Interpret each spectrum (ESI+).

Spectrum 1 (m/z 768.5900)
57.0704:26.6 [C4H9+]
71.0859:24.2 [C5H11+]
81.0702:57.6 [C6H9+]
93.0700:32.8 [C7H9+]
95.0493:23.6 [C6H7O+]
95.0856:55.7 [C7H11+]
97.1013:27.1 [C7H13+]
99.0442:34.9 [C5H7O2+]
107.0856:28.9 [C8H11+]
109.1013:32.6 [C8H13+]
111.0806:23.6 [C7H11O+]
119.0854:24.0 [C9H11+]
121.1009:27.7
123.0807:28.7
125.0961:34.0
149.0963:31.5 [C10H13O+]
153.0912:24.4 [C9H13O2+]
167.1070:31.8 [C10H15O2+]
184.0736:100.0 [C5H15NO4P+]
227.1277:31.5 [C12H19O4+]
260.2372:46.3 [C18H30N+]
411.3631:33.5 [C29H47O+]
Annotation: ether phosphatidylcholine; PC O-36:4; C44H82NO7P; [M+H]+. Only the total of carbons and double bonds is known. It comes off at 6.8 min.

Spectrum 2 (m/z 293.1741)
55.0548:27.6 [C4H7+]
81.0701:54.8 [C6H9+]
83.0494:83.6 [C5H7O+]
93.0700:19.8 [C7H9+]
95.0493:10.0 [C6H7O+ (C11H18O3 lost)]
95.0855:20.7 [C7H11+ (C10H14O4 lost)]
99.0441:67.1 [C5H7O2+ (C12H18O2 lost)]
101.0600:20.8 [C5H9O2+ (C12H16O2 lost)]
107.0856:21.7 [C8H11+ (C9H14O4 lost)]
109.0648:65.9 [C7H9O+ (C10H16O3 lost)]
109.1012:17.2 [C8H13+ (C9H12O4 lost)]
119.0857:15.6 [C9H11+ (C8H14O4 lost)]
123.0804:45.9
133.1011:21.8
137.0964:41.3 [C9H13O+ (C8H12O3 lost)]
149.0965:25.7 [C10H13O+ (C7H12O3 lost)]
151.1120:27.5 [C10H15O+ (C7H10O3 lost)]
165.0910:49.7 [C10H13O2+ (C7H12O2 lost)]
183.1019:100.0 [C10H15O3+ (C7H10O lost)]
195.1018:68.4 [C11H15O3+ (C6H10O lost)]
229.1064:29.1
293.1744:24.5 [precursor]
Annotation: Composition C17H25O4+; not identified further. Confidence 0.98. It comes off at 6.9 min.

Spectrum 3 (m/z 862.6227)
81.0701:2.2
82.0654:2.4 [C5H8N+]
95.0856:2.0 [C7H11+]
252.2686:9.3 [C17H34N+]
256.2635:2.0 [C16H34NO+]
264.2685:100.0 [C18H34N+]
265.2720:7.0
282.2787:10.0 [C18H36NO+]
502.4978:3.2 [C34H64NO+]
520.5092:14.9 [C34H66NO2+]
Annotation: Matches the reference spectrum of Hex2Cer 18:1;O2/16:0: C46H87NO13, ion [M+H]+. Double-bond positions are not determined. It comes off at 6.9 min.

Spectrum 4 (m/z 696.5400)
71.0495:42.0 [C4H7O+]
74.0968:41.0 [C4H12N+]
81.0701:67.0 [C6H9+]
93.0700:63.5 [C7H9+]
95.0856:65.7 [C7H11+]
97.0649:38.4 [C6H9O+]
99.0441:100.0 [C5H7O2+]
107.0855:58.3 [C8H11+]
109.0649:50.9 [C7H9O+]
109.1014:45.5 [C8H13+]
111.0805:66.7 [C7H11O+]
119.0857:43.0 [C9H11+]
125.0962:49.5
133.1010:49.5
149.0964:87.2 [C10H13O+]
151.1121:68.4 [C10H15O+]
153.0909:41.7 [C9H13O2+]
167.1069:84.2 [C10H15O2+]
264.2684:79.2 [C18H34N+]
295.1536:48.3 [C16H23O5+]
359.2213:46.1 [C22H31O4+]
377.2324:79.6 [C22H33O5+]
Annotation: Head-group and chain ions give hexosylceramide: HexCer 18:1;O2/16:2, C40H73NO8, [M+H]+. It comes off at 6.9 min.

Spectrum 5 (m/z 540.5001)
57.0705:5.6 [C4H9+]
60.0450:4.5 [C2H6NO+]
67.0547:4.6 [C5H7+]
81.0700:9.1 [C6H9+]
93.0698:5.1 [C7H9+]
95.0856:10.2 [C7H11+]
97.1013:4.8 [C7H13+]
109.1012:5.0 [C8H13+]
111.0805:4.5 [C7H11O+]
151.1116:5.0 [C10H15O+]
238.2532:23.4 [C16H32N+]
250.2530:100.0 [C17H32N+]
251.2565:4.8
252.2686:5.4 [C17H34N+]
264.2684:27.1 [C18H34N+]
268.2633:8.0 [C17H34NO+]
282.2765:5.9
283.2810:8.8
284.2886:8.2
492.4789:4.6 [C32H62NO2+ (CH4O2 lost)]
504.4759:7.1 [C33H62NO2+ (2 H2O lost)]
522.5198:5.9
Annotation: Composition C33H66NO4+; not identified further. Confidence 1.00. It comes off at 7.0 min.

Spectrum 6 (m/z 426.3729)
57.0704:21.3 [C4H9+]
67.0547:9.5 [C5H7+]
69.0703:16.1 [C5H9+]
71.0859:20.2 [C5H11+]
81.0701:26.6 [C6H9+]
83.0857:20.2 [C6H11+]
85.1014:12.3 [C6H13+]
95.0857:37.8 [C7H11+]
97.1013:19.4 [C7H13+]
107.0856:7.0 [C8H11+]
109.1013:28.7 [C8H13+]
111.1169:11.9 [C8H15+]
121.1013:7.5
123.1170:14.6 [C9H15+]
145.1013:6.5 [C11H13+]
147.1170:8.4 [C11H15+]
159.1171:32.7 [C12H15+]
161.1327:8.8 [C12H17+]
173.1324:8.1 [C13H17+]
367.3365:35.4 [C27H43+ (C2H5NO lost)]
384.3629:29.0 [C27H46N+ (C2H2O lost)]
426.3739:100.0 [precursor]
Annotation: Composition C29H48NO+; not identified further. This ion alone may not settle the call. Confidence 0.90. It comes off at 7.1 min.

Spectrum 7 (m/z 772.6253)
57.0705:5.4 [C4H9+]
59.0496:3.9
67.0546:3.9
69.0703:4.6 [C5H9+]
71.0859:4.2 [C5H11+]
81.0701:6.5 [C6H9+]
83.0858:6.2 [C6H11+]
86.0967:10.7 [C5H12N+]
95.0856:8.2 [C7H11+]
97.1013:8.2 [C7H13+]
107.0857:4.0 [C8H11+]
109.1013:4.5 [C8H13+]
111.0806:3.0
125.0000:4.0 [C2H6O4P+]
125.0962:9.8
184.0735:100.0 [C5H15NO4P+]
189.1124:6.4 [C9H17O4+]
227.1281:18.1 [C12H19O4+]
411.3628:3.1
481.3522:6.9
483.3694:9.2
549.4890:5.0 [C35H65O4+]
Annotation: [M+H]+ of PC O-36:2, C44H86NO7P (rule-based lipid annotation). Sum composition; the individual chains are not resolved. It comes off at 7.1 min.

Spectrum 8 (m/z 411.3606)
57.0704:8.3 [C4H9+]
67.0546:3.1 [C5H7+]
69.0704:5.6 [C5H9+]
71.0860:5.5 [C5H11+]
81.0701:25.5 [C6H9+]
83.0857:5.6 [C6H11+]
85.1014:4.9 [C6H13+]
95.0856:13.9 [C7H11+]
97.1014:5.6 [C7H13+]
107.0491:4.6 [C7H7O+]
107.0856:4.2 [C8H11+]
109.1014:9.7 [C8H13+]
121.0648:21.8 [C8H9O+]
121.1011:3.7
135.1169:3.5 [C10H15+]
137.1323:3.6 [C10H17+]
147.1169:2.9 [C11H15+]
157.1009:4.8 [C12H13+]
161.0969:2.7 [C11H13O+]
163.1484:3.2 [C12H19+]
175.1119:2.8 [C12H15O+]
411.3624:100.0 [precursor]
Annotation: Composition C29H47O+; not identified further. Confidence 1.00. It comes off at 7.1 min.

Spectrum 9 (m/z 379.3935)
55.0548:6.1 [C4H7+]
57.0704:17.8 [C4H9+]
67.0546:10.8 [C5H7+]
69.0702:12.7 [C5H9+]
71.0495:27.4 [C4H7O+]
71.0859:18.1 [C5H11+]
73.0286:2.7
81.0701:22.6 [C6H9+]
83.0857:16.8 [C6H11+]
85.0650:1.5 [C5H9O+]
85.1013:11.3 [C6H13+]
89.0597:1.4
95.0856:30.6 [C7H11+]
97.1012:11.8 [C7H13+]
109.1013:18.9 [C8H13+]
111.1170:5.6 [C8H15+]
123.1169:7.5 [C9H15+]
125.1323:1.7 [C9H17+]
137.1325:2.4 [C10H17+]
151.1121:1.4
361.3829:0.8
379.3942:100.0 [precursor]
Annotation: Composition C26H51O+; not identified further. Confidence 0.95. It comes off at 7.2 min.

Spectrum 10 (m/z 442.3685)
57.0703:5.9 [C4H9+]
69.0702:6.1 [C5H9+]
71.0857:6.9 [C5H11+]
81.0702:18.8 [C6H9+]
83.0858:10.5 [C6H11+]
85.0284:7.8 [C4H5O2+]
87.0442:10.5 [C4H7O2+]
95.0856:13.1 [C7H11+]
97.1011:8.1 [C7H13+]
105.0699:6.9 [C8H9+]
107.0853:7.0 [C8H11+]
109.1015:11.8 [C8H13+]
123.1166:6.3 [C9H15+]
157.1013:36.5 [C12H13+]
159.1168:10.1 [C12H15+]
164.1071:7.7 [C10H14NO+]
365.3206:37.4 [C27H41+ (C2H7NO2 lost)]
382.3455:8.6 [C27H44N+ (C2H4O2 lost)]
383.3311:18.7 [C27H43O+ (C2H5NO lost)]
400.3592:6.2 [C27H46NO+ (C2H2O lost)]
424.3576:37.9 [C29H46NO+ (H2O lost)]
442.3676:100.0 [precursor]
Annotation: Composition C29H48NO2+; not identified further. Confidence 0.92. It comes off at 7.2 min.

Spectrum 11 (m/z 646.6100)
81.0701:8.4 [C6H9+]
82.0655:7.0 [C5H8N+]
95.0857:7.5 [C7H11+]
107.0856:5.3 [C8H11+]
109.1012:5.6 [C8H13+]
115.9641:49.9
133.9747:17.3
135.1166:4.9 [C10H15+]
156.9908:16.9
213.9317:34.9
231.9421:21.0
236.9475:36.3
250.2526:7.4 [C17H32N+]
252.2681:7.6 [C17H34N+]
254.9578:9.0
262.2529:92.3 [C18H32N+]
263.2563:4.7
264.2685:100.0 [C18H34N+]
265.2719:5.7
280.2631:11.0 [C18H34NO+]
282.2794:9.7 [C18H36NO+]
628.6038:6.8 [C42H78NO2+ (H2O lost)]
Annotation: Level 3: Cer 42:3;O2 | C42H79NO3 | [M+H]+. It comes off at 7.2 min.

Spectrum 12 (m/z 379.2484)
71.0859:28.0 [C5H11+]
73.0287:45.1 [C3H5O2+]
81.0702:51.2 [C6H9+]
95.0856:38.9 [C7H11+]
101.0597:31.5 [C5H9O2+]
109.0647:38.5 [C7H9O+]
109.1013:27.2 [C8H13+]
111.0803:36.6 [C7H11O+]
119.0857:39.1 [C9H11+]
121.1013:27.7
125.0597:32.2 [C7H9O2+]
133.1015:28.7
135.1171:39.3 [C10H15+]
139.0754:28.7 [C8H11O2+]
141.0911:30.9 [C8H13O2+]
145.1012:43.7 [C11H13+]
151.1118:41.9 [C10H15O+]
183.1023:69.5 [C10H15O3+ (C12H20O2 lost)]
209.1175:34.5 [C12H17O3+ (C10H18O2 lost)]
267.1586:39.0 [C15H23O4+ (C7H12O lost)]
343.2282:28.3 [C22H31O3+ (2 H2O lost)]
361.2374:100.0 [C22H33O4+ (H2O lost)]
Annotation: Composition C22H35O5+; not identified further. Confidence 0.99. It comes off at 7.3 min.

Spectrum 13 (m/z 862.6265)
57.0703:2.2
67.0547:2.4
81.0701:5.0
82.0654:2.6 [C5H8N+]
83.0857:2.2
93.0700:3.0 [C7H9+]
95.0856:4.5 [C7H11+]
99.0440:3.2
107.0857:3.6
109.1013:2.2
121.1013:3.4
252.2688:9.9 [C17H34N+]
264.2686:100.0 [C18H34N+]
265.2722:8.5
282.2791:11.2 [C18H36NO+]
502.4991:3.6 [C34H64NO+]
520.5095:12.8 [C34H66NO2+]
Annotation: C46H87NO13, [M+H]+: Hex2Cer 18:1;O2/16:0 or an isomer (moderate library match). Double-bond positions are not determined. It comes off at 7.3 min.

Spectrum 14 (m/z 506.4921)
67.0548:2.2
81.0701:2.8
82.0654:5.3 [C5H8N+]
95.0856:3.8
109.1008:2.1
238.2532:10.9 [C16H32N+]
250.2531:100.0 [C17H32N+]
251.2564:6.5
252.2686:5.2 [C17H34N+]
264.2687:33.5 [C18H34N+]
268.2635:10.9 [C17H34NO+]
282.2798:3.5
506.4948:4.8 [precursor]
Annotation: Cer 33:1;O2, C33H65NO3, [M+H-H2O]+; ceramide by its class-specific fragments. Sum composition; the individual chains are not resolved. It comes off at 7.3 min.

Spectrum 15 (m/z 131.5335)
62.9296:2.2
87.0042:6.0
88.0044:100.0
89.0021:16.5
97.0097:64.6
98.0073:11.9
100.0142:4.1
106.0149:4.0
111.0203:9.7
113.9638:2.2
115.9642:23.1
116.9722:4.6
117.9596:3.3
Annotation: Unassigned. It comes off at 7.3 min.

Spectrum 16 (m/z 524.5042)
81.0701:2.8
82.0654:5.5 [C5H8N+]
95.0856:2.9
238.2531:9.8 [C16H32N+]
250.2531:100.0 [C17H32N+]
251.2565:6.0
252.2686:3.0
264.2685:30.8 [C18H34N+]
268.2633:11.2 [C17H34NO+]
282.2790:3.3
488.4828:2.2
506.4936:6.2 [C33H64NO2+ (H2O lost)]
Annotation: Fragments are those of a ceramide. Mass fits Cer 33:1;O2, C33H65NO3, as [M+H]+. It comes off at 7.4 min.

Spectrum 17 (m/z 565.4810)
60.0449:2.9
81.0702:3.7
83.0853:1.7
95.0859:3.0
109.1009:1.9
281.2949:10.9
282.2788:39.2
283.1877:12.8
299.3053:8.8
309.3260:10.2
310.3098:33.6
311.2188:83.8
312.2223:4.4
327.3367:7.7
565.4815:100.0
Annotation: Not annotated. It comes off at 7.4 min.

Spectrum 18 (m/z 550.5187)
56.0501:2.5
67.0546:2.8
69.0703:2.9
81.0701:4.4 [C6H9+]
82.0653:7.1 [C5H8N+]
83.0858:2.4
93.0699:2.4
95.0856:4.7 [C7H11+]
109.1014:2.5
121.1012:3.0
135.1168:2.4
238.2532:10.1 [C16H32N+]
250.2530:100.0 [C17H32N+]
251.2568:6.4
252.2686:3.7
262.2528:20.3 [C18H32N+]
264.2685:41.5 [C18H34N+]
265.2728:2.5
268.2634:11.1 [C17H34NO+]
278.2841:3.3
282.2791:4.6 [C18H36NO+]
532.5098:6.6 [C35H66NO2+ (H2O lost)]
Annotation: [M+H]+ of Cer 35:2;O2, C35H67NO3 (rule-based lipid annotation). Only the total of carbons and double bonds is known. It comes off at 7.4 min.

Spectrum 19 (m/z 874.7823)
55.0548:17.7 [C4H7+]
57.0704:37.9 [C4H9+]
67.0547:55.4 [C5H7+]
69.0703:45.7 [C5H9+]
71.0859:35.4 [C5H11+]
79.0545:14.5 [C6H7+]
81.0701:92.1 [C6H9+]
83.0857:46.6 [C6H11+]
85.1013:23.4 [C6H13+]
93.0700:25.2 [C7H9+]
95.0856:100.0 [C7H11+]
97.1013:32.3 [C7H13+]
107.0856:18.5 [C8H11+]
109.1013:55.4 [C8H13+]
111.1168:11.9 [C8H15+]
121.1013:30.0
123.1169:25.3 [C9H15+]
135.1169:23.8 [C10H15+]
149.1328:11.1 [C11H17+]
575.5038:51.0 [C37H67O4+]
577.5197:50.4 [C37H69O4+]
601.5199:38.9 [C39H69O4+]
Annotation: triacylglycerol; TG 52:3; C55H100O6; [M+NH4]+. Sum composition; the individual chains are not resolved. It comes off at 7.4 min.

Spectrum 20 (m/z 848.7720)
55.0548:16.4 [C4H7+]
57.0704:52.5 [C4H9+]
67.0546:49.1 [C5H7+]
69.0703:45.6 [C5H9+]
71.0859:48.6 [C5H11+]
81.0701:82.6 [C6H9+]
83.0857:47.8 [C6H11+]
85.1013:33.3 [C6H13+]
93.0700:17.8 [C7H9+]
95.0856:100.0 [C7H11+]
97.1013:37.2 [C7H13+]
109.1013:52.3 [C8H13+]
111.1169:14.7 [C8H15+]
121.1012:31.3
123.1168:25.0 [C9H15+]
135.1169:23.5 [C10H15+]
184.0735:19.3
549.4876:59.5 [C35H65O4+]
551.5032:41.2 [C35H67O4+]
575.5037:69.9 [C37H67O4+]
576.5060:16.5
577.5195:19.8 [C37H69O4+]
Annotation: Level 3: TG 50:2 | C53H98O6 | [M+NH4]+. Only the total of carbons and double bonds is known. It comes off at 7.4 min.

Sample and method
Species: Homo sapiens
Mass spectrometer: Q Exactive
Preparation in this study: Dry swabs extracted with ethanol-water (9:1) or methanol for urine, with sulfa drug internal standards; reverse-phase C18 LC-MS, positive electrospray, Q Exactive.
Extract: ethanol-water (9:1)
Method: C18 positive ESI, Q Exactive
Material: vagina
Clinical group: healthy
Data set: Amerindians UrbanizationGradient
Repository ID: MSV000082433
